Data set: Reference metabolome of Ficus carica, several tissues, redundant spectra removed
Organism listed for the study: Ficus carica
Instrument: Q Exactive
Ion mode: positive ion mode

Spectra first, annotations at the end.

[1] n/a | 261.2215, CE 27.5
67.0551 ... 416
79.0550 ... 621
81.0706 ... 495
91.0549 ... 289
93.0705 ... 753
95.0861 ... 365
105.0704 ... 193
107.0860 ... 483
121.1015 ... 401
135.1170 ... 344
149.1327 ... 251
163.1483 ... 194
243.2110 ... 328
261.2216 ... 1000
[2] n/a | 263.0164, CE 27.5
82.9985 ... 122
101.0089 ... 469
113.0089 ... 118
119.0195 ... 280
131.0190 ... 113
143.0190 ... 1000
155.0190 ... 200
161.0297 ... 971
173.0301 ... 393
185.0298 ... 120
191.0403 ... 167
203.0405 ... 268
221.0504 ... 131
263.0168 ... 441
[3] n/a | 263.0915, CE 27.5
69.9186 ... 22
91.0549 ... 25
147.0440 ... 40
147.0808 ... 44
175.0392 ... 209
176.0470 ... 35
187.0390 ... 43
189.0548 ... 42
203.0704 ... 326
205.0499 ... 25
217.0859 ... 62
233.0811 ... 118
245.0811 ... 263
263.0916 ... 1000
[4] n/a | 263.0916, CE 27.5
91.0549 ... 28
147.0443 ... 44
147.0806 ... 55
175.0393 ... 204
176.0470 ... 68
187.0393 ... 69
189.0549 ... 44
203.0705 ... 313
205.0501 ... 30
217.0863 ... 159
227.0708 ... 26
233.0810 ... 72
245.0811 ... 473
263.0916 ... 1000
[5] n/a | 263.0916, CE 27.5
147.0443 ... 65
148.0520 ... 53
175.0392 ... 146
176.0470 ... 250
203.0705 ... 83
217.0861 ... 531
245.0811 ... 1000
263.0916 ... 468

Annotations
1 (261.2215): Ion formula C18H29O+; adduct and structure open.
Annotated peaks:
  m/z 67.0551 C5H7+
  m/z 79.0550 C6H7+
  m/z 81.0706 C6H9+
  m/z 91.0549 C7H7+
  m/z 93.0705 C7H9+
  m/z 95.0861 C7H11+
  m/z 105.0704 C8H9+
  m/z 107.0860 C8H11+
  m/z 121.1015 C9H13+
  m/z 135.1170 C10H15+
  m/z 149.1327 C11H17+
  m/z 163.1483 C12H19+
  m/z 243.2110 C18H27+
  m/z 261.2216 C18H29O+ precursor
2 (263.0164): No annotation.
3 (263.0915): Ion C14H15O5+, likely [M+H]+ of C14H14O5; structure open. Likely class: Coumarins and derivatives.
Annotated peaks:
  m/z 91.0549 C7H7+
  m/z 147.0440 C9H7O2+
  m/z 147.0808 C10H11O+
  m/z 175.0392 C10H7O3+
  m/z 176.0470 C10H8O3+•
  m/z 187.0390 C11H7O3+
  m/z 189.0548 C11H9O3+
  m/z 203.0704 C12H11O3+
  m/z 205.0499 C11H9O4+
  m/z 217.0859 C13H13O3+
  m/z 233.0811 C13H13O4+
  m/z 245.0811 C14H13O4+
  m/z 263.0916 C14H15O5+ precursor
4 (263.0916): Ion C14H15O5+, likely [M+H]+ of C14H14O5; structure open. Likely class: Coumarins and derivatives.
Annotated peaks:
  m/z 91.0549 C7H7+
  m/z 147.0443 C9H7O2+
  m/z 147.0806 C10H11O+
  m/z 175.0393 C10H7O3+
  m/z 176.0470 C10H8O3+•
  m/z 187.0393 C11H7O3+
  m/z 189.0549 C11H9O3+
  m/z 203.0705 C12H11O3+
  m/z 205.0501 C11H9O4+
  m/z 217.0863 C13H13O3+
  m/z 227.0708 C14H11O3+
  m/z 233.0810 C13H13O4+
  m/z 245.0811 C14H13O4+
  m/z 263.0916 C14H15O5+ precursor
5 (263.0916): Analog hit: Citrinin | CC1=c2c(C)c(O)c(C(=O)O)c(O)c2=COC1C | [M+H]+ | delta +12.0000 | +C. That gives C14H14O5 ([M+H]+). The link is tentative.
Annotated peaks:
  m/z 147.0443 C9H7O2+
  m/z 175.0392 C10H7O3+
  m/z 176.0470 C10H8O3+•
  m/z 203.0705 C12H11O3+
  m/z 217.0861 C13H13O3+
  m/z 245.0811 C14H13O4+
  m/z 263.0916 C14H15O5+ precursor
